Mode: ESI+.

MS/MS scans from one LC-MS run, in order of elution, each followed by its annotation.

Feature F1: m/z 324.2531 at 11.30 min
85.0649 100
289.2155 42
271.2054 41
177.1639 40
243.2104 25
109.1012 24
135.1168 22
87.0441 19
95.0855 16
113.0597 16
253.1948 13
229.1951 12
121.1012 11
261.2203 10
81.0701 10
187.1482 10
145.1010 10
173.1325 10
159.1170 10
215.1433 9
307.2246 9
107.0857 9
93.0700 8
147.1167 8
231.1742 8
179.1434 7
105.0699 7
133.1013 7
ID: Likely formula C19H30O3 ([M+NH4]+, ion C19H34NO3+).
Peak assignments: 289.2155 C19H29O2+ (loss of H2O + NH3); 271.2054 C19H27O+ (loss of 2 H2O + NH3); 261.2203 C18H29O+ (loss of CH5NO2); 253.1948 C19H25+ (loss of H9NO3); 243.2104 C18H27+ (loss of CH7NO3); 231.1742 C16H23O+ (loss of C3H11NO2); 229.1951 C17H25+ (loss of C2H9NO3); 179.1434 C12H19O+; 177.1639 C13H21+; 173.1325 C13H17+; 159.1170 C12H15+; 147.1167 C11H15+; 145.1010 C11H13+; 135.1168 C10H15+; 133.1013 C10H13+; 121.1012 C9H13+; 113.0597 C6H9O2+; 109.1012 C8H13+; 107.0857 C8H11+; 105.0699 C8H9+; 95.0855 C7H11+; 93.0700 C7H9+; 87.0441 C4H7O2+; 85.0649 C5H9O+; 81.0701 C6H9+

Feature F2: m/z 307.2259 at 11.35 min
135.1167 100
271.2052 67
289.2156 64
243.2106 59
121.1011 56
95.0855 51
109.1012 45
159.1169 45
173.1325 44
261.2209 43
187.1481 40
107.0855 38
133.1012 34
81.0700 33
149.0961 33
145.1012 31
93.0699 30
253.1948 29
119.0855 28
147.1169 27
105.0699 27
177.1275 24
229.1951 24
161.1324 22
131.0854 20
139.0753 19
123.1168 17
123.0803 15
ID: Ion formula C19H31O3+; adduct and structure open.
Peak assignments: 289.2156 C19H29O2+ (loss of H2O); 271.2052 C19H27O+ (loss of 2 H2O); 261.2209 C18H29O+ (loss of CH2O2); 253.1948 C19H25+ (loss of 3 H2O); 243.2106 C18H27+ (loss of CH2O2 + H2O); 229.1951 C17H25+ (loss of C2H6O3); 187.1481 C14H19+; 177.1275 C12H17O+; 173.1325 C13H17+; 161.1324 C12H17+; 159.1169 C12H15+; 149.0961 C10H13O+; 147.1169 C11H15+; 145.1012 C11H13+; 139.0753 C8H11O2+; 135.1167 C10H15+; 133.1012 C10H13+; 131.0854 C10H11+; 123.1168 C9H15+; 123.0803 C8H11O+; 121.1011 C9H13+; 119.0855 C9H11+; 109.1012 C8H13+; 107.0855 C8H11+; 105.0699 C8H9+; 95.0855 C7H11+; 93.0699 C7H9+; 81.0700 C6H9+

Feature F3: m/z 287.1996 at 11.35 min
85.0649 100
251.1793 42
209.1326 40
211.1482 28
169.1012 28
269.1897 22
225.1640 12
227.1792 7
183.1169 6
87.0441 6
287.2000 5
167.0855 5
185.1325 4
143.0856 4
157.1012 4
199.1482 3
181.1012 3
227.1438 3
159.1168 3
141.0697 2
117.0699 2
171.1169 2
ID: Ion formula C19H27O2+; adduct and structure open.
Peak assignments: 287.2000 C19H27O2+ (precursor); 269.1897 C19H25O+ (loss of H2O); 251.1793 C19H23+ (loss of 2 H2O); 227.1792 C17H23+ (loss of C2H4O2); 225.1640 C17H21+ (loss of C2H6O2); 211.1482 C16H19+ (loss of C3H8O2); 209.1326 C16H17+ (loss of C3H10O2); 185.1325 C14H17+; 183.1169 C14H15+; 169.1012 C13H13+; 143.0856 C11H11+; 87.0441 C4H7O2+; 85.0649 C5H9O+

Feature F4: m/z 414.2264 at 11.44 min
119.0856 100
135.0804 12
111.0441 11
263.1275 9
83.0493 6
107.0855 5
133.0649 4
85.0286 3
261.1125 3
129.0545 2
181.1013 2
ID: Ion formula C24H32NO5+; adduct and structure open.
Peak assignments: 263.1275 C15H19O4+; 135.0804 C9H11O+; 133.0649 C9H9O+; 119.0856 C9H11+; 111.0441 C6H7O2+; 107.0855 C8H11+; 83.0493 C5H7O+

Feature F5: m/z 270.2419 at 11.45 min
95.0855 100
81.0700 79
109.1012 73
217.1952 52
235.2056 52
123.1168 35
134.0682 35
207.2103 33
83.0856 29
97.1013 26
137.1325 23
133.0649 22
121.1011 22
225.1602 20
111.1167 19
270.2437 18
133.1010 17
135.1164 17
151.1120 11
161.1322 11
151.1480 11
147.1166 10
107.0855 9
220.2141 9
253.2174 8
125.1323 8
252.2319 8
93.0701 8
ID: Ion formula C16H32NO2+; adduct and structure open.
Peak assignments: 270.2437 C16H32NO2+ (precursor); 253.2174 C16H29O2+ (loss of NH3); 252.2319 C16H30NO+ (loss of H2O); 235.2056 C16H27O+ (loss of H2O + NH3); 217.1952 C16H25+ (loss of 2 H2O + NH3); 207.2103 C15H27+ (loss of CH5NO2); 151.1480 C11H19+; 147.1166 C11H15+; 137.1325 C10H17+; 135.1164 C10H15+; 133.1010 C10H13+; 125.1323 C9H17+; 123.1168 C9H15+; 121.1011 C9H13+; 111.1167 C8H15+; 109.1012 C8H13+; 107.0855 C8H11+; 97.1013 C7H13+; 95.0855 C7H11+; 93.0701 C7H9+; 83.0856 C6H11+; 81.0700 C6H9+

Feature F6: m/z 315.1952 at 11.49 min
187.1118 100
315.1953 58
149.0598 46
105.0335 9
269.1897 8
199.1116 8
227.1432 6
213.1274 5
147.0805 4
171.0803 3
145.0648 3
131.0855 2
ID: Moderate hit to 1,4a-dimethyl-9-oxo-7-propan-2-yl-3,4,10,10a-tetrahydro-2H-phenanthrene-1-carboxylic acid, CC12CCCC(C)(C(=O)O)C1CC(=O)c1cc(C(C)C)ccc12; C20H26O3 as [M+H]+. The formula is firmer than the structure.
Peak assignments: 315.1953 C20H27O3+ (precursor); 269.1897 C19H25O+ (loss of CH2O2); 227.1432 C16H19O+ (loss of C4H8O2); 213.1274 C15H17O+; 199.1116 C14H15O+; 187.1118 C13H15O+; 171.0803 C12H11O+; 147.0805 C10H11O+; 145.0648 C10H9O+; 131.0855 C10H11+

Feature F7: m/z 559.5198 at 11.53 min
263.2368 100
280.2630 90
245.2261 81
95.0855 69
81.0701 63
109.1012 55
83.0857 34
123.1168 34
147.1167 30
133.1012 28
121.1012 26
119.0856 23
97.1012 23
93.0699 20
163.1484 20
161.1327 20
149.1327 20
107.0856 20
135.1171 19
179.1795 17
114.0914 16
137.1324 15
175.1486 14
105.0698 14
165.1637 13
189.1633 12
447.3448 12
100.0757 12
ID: Ion formula C36H67N2O2+; adduct and structure open. Class: Fatty Acyls.
Peak assignments: 280.2630 C18H34NO+; 263.2368 C18H31O+; 245.2261 C18H29+; 189.1633 C14H21+; 179.1795 C13H23+; 175.1486 C13H19+; 165.1637 C12H21+; 163.1484 C12H19+; 161.1327 C12H17+; 149.1327 C11H17+; 147.1167 C11H15+; 137.1324 C10H17+; 135.1171 C10H15+; 133.1012 C10H13+; 123.1168 C9H15+; 121.1012 C9H13+; 119.0856 C9H11+; 114.0914 C6H12NO+; 109.1012 C8H13+; 107.0856 C8H11+; 105.0698 C8H9+; 100.0757 C5H10NO+; 97.1012 C7H13+; 95.0855 C7H11+; 93.0699 C7H9+; 83.0857 C6H11+; 81.0701 C6H9+

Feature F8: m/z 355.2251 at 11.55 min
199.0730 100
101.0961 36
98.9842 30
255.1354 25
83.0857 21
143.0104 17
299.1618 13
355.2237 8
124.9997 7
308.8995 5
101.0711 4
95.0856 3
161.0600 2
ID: Likely formula C16H35O6P ([M+H]+, ion C16H36O6P+).
Possible structures for C16H35O6P [M+H]+ (probability): CCCCOCCOP(=O)(OCCCC)OCCOCCCC (in silico): 0.22; other: 0.78
Peak assignments: 355.2237 C16H36O6P+ (precursor); 299.1618 C12H28O6P+ (loss of C4H8); 255.1354 C10H24O5P+; 199.0730 C6H16O5P+; 143.0104 C2H8O5P+; 124.9997 C2H6O4P+; 101.0961 C6H13O+; 98.9842 H4O4P+; 83.0857 C6H11+

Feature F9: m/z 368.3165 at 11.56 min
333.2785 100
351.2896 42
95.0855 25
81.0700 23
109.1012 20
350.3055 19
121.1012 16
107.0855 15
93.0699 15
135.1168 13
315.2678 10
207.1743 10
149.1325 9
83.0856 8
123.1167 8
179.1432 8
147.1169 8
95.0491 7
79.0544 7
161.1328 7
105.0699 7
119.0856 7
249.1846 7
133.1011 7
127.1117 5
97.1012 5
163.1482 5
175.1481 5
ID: Likely formula C22H38O3 ([M+NH4]+, ion C22H42NO3+).
Possible structures for C22H38O3 [M+NH4]+ (probability): 3,4-Dimethyl-5-pentyl-2-furanundecanoic acid, CCCCCc1oc(CCCCCCCCCCC(=O)O)c(C)c1C: 0.11; 11-(5-hexyl-4-methylfuran-2-yl)undecanoic acid, CCCCCCc1oc(CCCCCCCCCCC(=O)O)cc1C: 0.03; other: 0.86
Peak assignments: 351.2896 C22H39O3+ (loss of NH3); 350.3055 C22H40NO2+ (loss of H2O); 333.2785 C22H37O2+ (loss of H2O + NH3); 315.2678 C22H35O+ (loss of 2 H2O + NH3); 207.1743 C14H23O+; 179.1432 C12H19O+; 175.1481 C13H19+; 163.1482 C12H19+; 161.1328 C12H17+; 149.1325 C11H17+; 147.1169 C11H15+; 135.1168 C10H15+; 133.1011 C10H13+; 127.1117 C8H15O+; 123.1167 C9H15+; 121.1012 C9H13+; 119.0856 C9H11+; 109.1012 C8H13+; 107.0855 C8H11+; 105.0699 C8H9+; 97.1012 C7H13+; 95.0855 C7H11+; 95.0491 C6H7O+; 93.0699 C7H9+; 83.0856 C6H11+; 81.0700 C6H9+; 79.0544 C6H7+

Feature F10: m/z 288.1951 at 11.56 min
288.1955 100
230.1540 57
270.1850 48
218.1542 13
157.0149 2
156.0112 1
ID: Ion formula C18H26NO2+; adduct and structure open.
Peak assignments: 288.1955 C18H26NO2+ (precursor); 270.1850 C18H24NO+ (loss of H2O); 230.1540 C15H20NO+ (loss of C3H6O); 218.1542 C14H20NO+ (loss of C4H6O)

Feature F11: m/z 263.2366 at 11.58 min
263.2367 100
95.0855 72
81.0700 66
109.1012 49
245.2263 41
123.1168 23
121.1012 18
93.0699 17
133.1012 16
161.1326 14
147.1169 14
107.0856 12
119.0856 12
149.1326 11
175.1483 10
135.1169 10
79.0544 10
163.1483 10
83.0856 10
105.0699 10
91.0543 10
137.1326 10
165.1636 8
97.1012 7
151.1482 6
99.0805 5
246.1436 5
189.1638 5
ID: Ion formula C18H31O+; adduct and structure open. May be an in-source fragment of F7.
Peak assignments: 263.2367 C18H31O+ (precursor); 245.2263 C18H29+ (loss of H2O); 189.1638 C14H21+ (loss of C4H10O); 175.1483 C13H19+ (loss of C5H12O); 165.1636 C12H21+ (loss of C6H10O); 163.1483 C12H19+; 161.1326 C12H17+; 151.1482 C11H19+; 149.1326 C11H17+; 147.1169 C11H15+; 137.1326 C10H17+; 135.1169 C10H15+; 133.1012 C10H13+; 123.1168 C9H15+; 121.1012 C9H13+; 119.0856 C9H11+; 109.1012 C8H13+; 107.0856 C8H11+; 105.0699 C8H9+; 99.0805 C6H11O+; 97.1012 C7H13+; 95.0855 C7H11+; 93.0699 C7H9+; 91.0543 C7H7+; 83.0856 C6H11+; 81.0700 C6H9+; 79.0544 C6H7+

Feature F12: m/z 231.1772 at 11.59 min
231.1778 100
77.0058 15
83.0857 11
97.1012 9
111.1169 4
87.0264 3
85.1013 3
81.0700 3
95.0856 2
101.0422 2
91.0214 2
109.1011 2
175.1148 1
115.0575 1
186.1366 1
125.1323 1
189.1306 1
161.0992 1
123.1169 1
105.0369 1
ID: Likely formula C13H26OS ([M+H]+, ion C13H27OS+).
Peak assignments: 231.1778 C13H27OS+ (precursor); 189.1306 C10H21OS+ (loss of C3H6); 175.1148 C9H19OS+ (loss of C4H8); 161.0992 C8H17OS+ (loss of C5H10); 125.1323 C9H17+; 123.1169 C9H15+; 115.0575 C6H11S+; 111.1169 C8H15+; 109.1011 C8H13+; 101.0422 C5H9S+; 97.1012 C7H13+; 95.0856 C7H11+; 91.0214 C3H7OS+; 87.0264 C4H7S+; 85.1013 C6H13+; 83.0857 C6H11+; 81.0700 C6H9+; 77.0058 C2H5OS+

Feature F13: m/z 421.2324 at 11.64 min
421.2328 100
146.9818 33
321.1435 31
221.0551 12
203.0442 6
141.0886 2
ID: Likely formula C18H39O7P ([M+Na]+, ion C18H39NaO7P+).
Possible structures for C18H39O7P [M+Na]+ (probability): Tri(butoxyethyl)phosphate, CCCCOCCOP(=O)(OCCOCCCC)OCCOCCCC: 0.17; other: 0.83
Peak assignments: 421.2328 C18H39NaO7P+ (precursor); 321.1435 C12H27NaO6P+; 221.0551 C6H15NaO5P+; 203.0442 C6H13NaO4P+; 146.9818 C2H5NaO4P+; 141.0886 C6H14NaO2+

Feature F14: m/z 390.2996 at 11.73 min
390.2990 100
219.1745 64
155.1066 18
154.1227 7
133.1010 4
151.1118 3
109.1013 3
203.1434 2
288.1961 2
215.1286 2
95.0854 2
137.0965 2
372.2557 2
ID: Likely formula C24H39NO3 ([M+H]+, ion C24H40NO3+).
Peak assignments: 390.2990 C24H40NO3+ (precursor); 219.1745 C15H23O+; 155.1066 C9H15O2+; 154.1227 C9H16NO+; 151.1118 C10H15O+; 133.1010 C10H13+

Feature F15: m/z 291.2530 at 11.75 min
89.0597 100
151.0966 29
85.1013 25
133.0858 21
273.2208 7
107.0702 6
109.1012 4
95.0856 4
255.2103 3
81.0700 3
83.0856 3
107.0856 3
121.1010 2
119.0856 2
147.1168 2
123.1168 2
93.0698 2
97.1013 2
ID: Likely formula C16H34O4 ([M+H]+, ion C16H35O4+). Class: Organooxygen compounds.
Possible structures for C16H34O4 [M+H]+ (probability): 2-[2-(2-decoxyethoxy)ethoxy]ethanol, CCCCCCCCCCOCCOCCOCCO: 0.30; 2-[2-[2-(8-methylnonoxy)ethoxy]ethoxy]ethanol, CC(C)CCCCCCCOCCOCCOCCO: 0.16; 2-[2-[2-(7-methylnonoxy)ethoxy]ethoxy]ethanol, CCC(C)CCCCCCOCCOCCOCCO: 0.06; 2-[2-[2-(3-methylnonoxy)ethoxy]ethoxy]ethanol, CCCCCCC(C)CCOCCOCCOCCO: 0.06; other: 0.42
Peak assignments: 151.0966 C6H15O4+; 109.1012 C8H13+; 107.0702 C4H11O3+; 95.0856 C7H11+; 85.1013 C6H13+

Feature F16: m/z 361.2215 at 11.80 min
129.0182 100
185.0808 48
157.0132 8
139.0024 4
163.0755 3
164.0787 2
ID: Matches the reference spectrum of Tributyl citrate. Formula C18H32O7, ion [M+H]+, structure CCCCOC(=O)CC(O)(CC(=O)OCCCC)C(=O)OCCCC.
Peak assignments: 185.0808 C9H13O4+; 157.0132 C6H5O5+; 129.0182 C5H5O4+

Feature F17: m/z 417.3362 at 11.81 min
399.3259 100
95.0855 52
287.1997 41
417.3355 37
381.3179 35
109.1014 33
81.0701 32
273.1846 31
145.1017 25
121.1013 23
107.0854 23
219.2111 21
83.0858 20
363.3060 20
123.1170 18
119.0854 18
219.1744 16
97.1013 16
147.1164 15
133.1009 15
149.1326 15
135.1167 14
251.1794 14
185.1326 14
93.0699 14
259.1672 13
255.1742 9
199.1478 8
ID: Ion formula C27H45O3+; adduct and structure open. Class: Steroids and steroid derivatives.
Possible structures for C27H44O3 [M+H]+ (probability): CC(C)CCCC(C)C1CCC2C3=CC(=O)C4CC(O)C(O)CC4(C)C3CCC21C: 0.19; CC(C)CCCC(C)C1CCC2C3C(=O)C=C4CC(O)C(O)CC4(C)C3CCC12C: 0.09; Calcitriol, C=C1C(=CC=C2CCCC3(C)C2CCC3C(C)CCCC(C)(C)O)CC(O)CC1O: 0.06; CC(C)CCCC(C)C1CCC2C3C(=O)C(=O)C4CC(O)CCC4(C)C3CCC12C: 0.05; other: 0.61
Peak assignments: 417.3355 C27H45O3+ (precursor); 399.3259 C27H43O2+ (loss of H2O); 363.3060 C27H39+ (loss of 3 H2O); 287.1997 C19H27O2+; 273.1846 C18H25O2+; 219.2111 C16H27+; 219.1744 C15H23O+; 199.1478 C15H19+; 185.1326 C14H17+; 149.1326 C11H17+; 147.1164 C11H15+; 145.1017 C11H13+; 135.1167 C10H15+; 133.1009 C10H13+; 123.1170 C9H15+; 121.1013 C9H13+; 119.0854 C9H11+; 109.1014 C8H13+; 107.0854 C8H11+; 97.1013 C7H13+; 95.0855 C7H11+; 93.0699 C7H9+; 83.0858 C6H11+; 81.0701 C6H9+

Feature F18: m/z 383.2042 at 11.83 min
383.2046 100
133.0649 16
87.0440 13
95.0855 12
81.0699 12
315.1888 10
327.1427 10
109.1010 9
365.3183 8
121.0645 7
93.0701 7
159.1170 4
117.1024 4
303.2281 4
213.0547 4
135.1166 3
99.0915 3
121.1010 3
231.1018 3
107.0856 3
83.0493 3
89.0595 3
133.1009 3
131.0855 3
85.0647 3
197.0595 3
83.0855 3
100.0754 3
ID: Tributyl citrate, CCCCOC(=O)CC(O)(CC(=O)OCCCC)C(=O)OCCCC or a close isomer (C18H32O7, [M+Na]+). This ion alone may not settle the call.
Peak assignments: 383.2046 C18H32NaO7+ (precursor); 327.1427 C14H24NaO7+ (loss of C4H8); 159.1170 C12H15+; 135.1166 C10H15+; 133.1009 C10H13+; 133.0649 C9H9O+; 131.0855 C10H11+; 121.1010 C9H13+; 121.0645 C8H9O+; 109.1010 C8H13+; 107.0856 C8H11+; 95.0855 C7H11+; 93.0701 C7H9+; 89.0595 C4H9O2+; 87.0440 C4H7O2+; 85.0647 C5H9O+; 83.0855 C6H11+; 83.0493 C5H7O+; 81.0699 C6H9+

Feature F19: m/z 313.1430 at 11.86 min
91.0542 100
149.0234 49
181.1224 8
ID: Benzyl butyl phthalate, CCCCOC(=O)c1ccccc1C(=O)OCc1ccccc1 or a close isomer (C19H20O4, [M+H]+).
Possible structures for C19H20O4 [M+H]+ (probability): Benzyl butyl phthalate, CCCCOC(=O)c1ccccc1C(=O)OCc1ccccc1: 0.94; other: 0.06
Peak assignments: 181.1224 C11H17O2+; 149.0234 C8H5O3+; 91.0542 C7H7+

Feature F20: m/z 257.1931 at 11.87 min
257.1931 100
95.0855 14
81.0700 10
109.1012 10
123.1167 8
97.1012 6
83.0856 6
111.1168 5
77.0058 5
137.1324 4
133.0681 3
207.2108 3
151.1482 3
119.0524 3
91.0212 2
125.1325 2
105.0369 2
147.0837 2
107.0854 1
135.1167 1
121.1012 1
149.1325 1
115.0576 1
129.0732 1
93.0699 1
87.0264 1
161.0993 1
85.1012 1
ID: Likely formula C15H28OS ([M+H]+, ion C15H29OS+).
Peak assignments: 257.1931 C15H29OS+ (precursor); 207.2108 C15H27+ (loss of H2OS); 161.0993 C8H17OS+ (loss of C7H12); 151.1482 C11H19+; 149.1325 C11H17+; 147.0837 C7H15OS+; 137.1324 C10H17+; 135.1167 C10H15+; 133.0681 C6H13OS+; 129.0732 C7H13S+; 125.1325 C9H17+; 123.1167 C9H15+; 121.1012 C9H13+; 119.0524 C5H11OS+; 115.0576 C6H11S+; 111.1168 C8H15+; 109.1012 C8H13+; 107.0854 C8H11+; 105.0369 C4H9OS+; 97.1012 C7H13+; 95.0855 C7H11+; 93.0699 C7H9+; 91.0212 C3H7OS+; 87.0264 C4H7S+; 85.1012 C6H13+; 83.0856 C6H11+; 81.0700 C6H9+; 77.0058 C2H5OS+

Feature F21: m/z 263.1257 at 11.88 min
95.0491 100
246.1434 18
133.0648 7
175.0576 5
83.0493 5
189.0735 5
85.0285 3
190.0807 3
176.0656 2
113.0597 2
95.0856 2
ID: Ion formula C15H19O4+; adduct and structure open.
Peak assignments: 133.0648 C9H9O+; 95.0491 C6H7O+; 83.0493 C5H7O+

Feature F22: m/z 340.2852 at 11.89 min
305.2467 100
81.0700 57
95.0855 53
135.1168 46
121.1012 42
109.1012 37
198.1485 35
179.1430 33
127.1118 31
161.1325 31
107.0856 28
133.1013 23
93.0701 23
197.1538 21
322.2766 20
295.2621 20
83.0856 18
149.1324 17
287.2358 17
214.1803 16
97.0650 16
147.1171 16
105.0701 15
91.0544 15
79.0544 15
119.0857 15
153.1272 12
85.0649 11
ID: Ion formula C20H38NO3+; adduct and structure open.
Peak assignments: 305.2467 C20H33O2+ (loss of H2O + NH3); 295.2621 C19H35O2+ (loss of CH3NO); 287.2358 C20H31O+ (loss of 2 H2O + NH3); 214.1803 C12H24NO2+; 198.1485 C11H20NO2+; 197.1538 C12H21O2+; 179.1430 C12H19O+; 161.1325 C12H17+; 153.1272 C10H17O+; 149.1324 C11H17+; 147.1171 C11H15+; 135.1168 C10H15+; 133.1013 C10H13+; 127.1118 C8H15O+; 121.1012 C9H13+; 119.0857 C9H11+; 109.1012 C8H13+; 107.0856 C8H11+; 105.0701 C8H9+; 97.0650 C6H9O+; 95.0855 C7H11+; 93.0701 C7H9+; 91.0544 C7H7+; 85.0649 C5H9O+; 83.0856 C6H11+; 81.0700 C6H9+; 79.0544 C6H7+
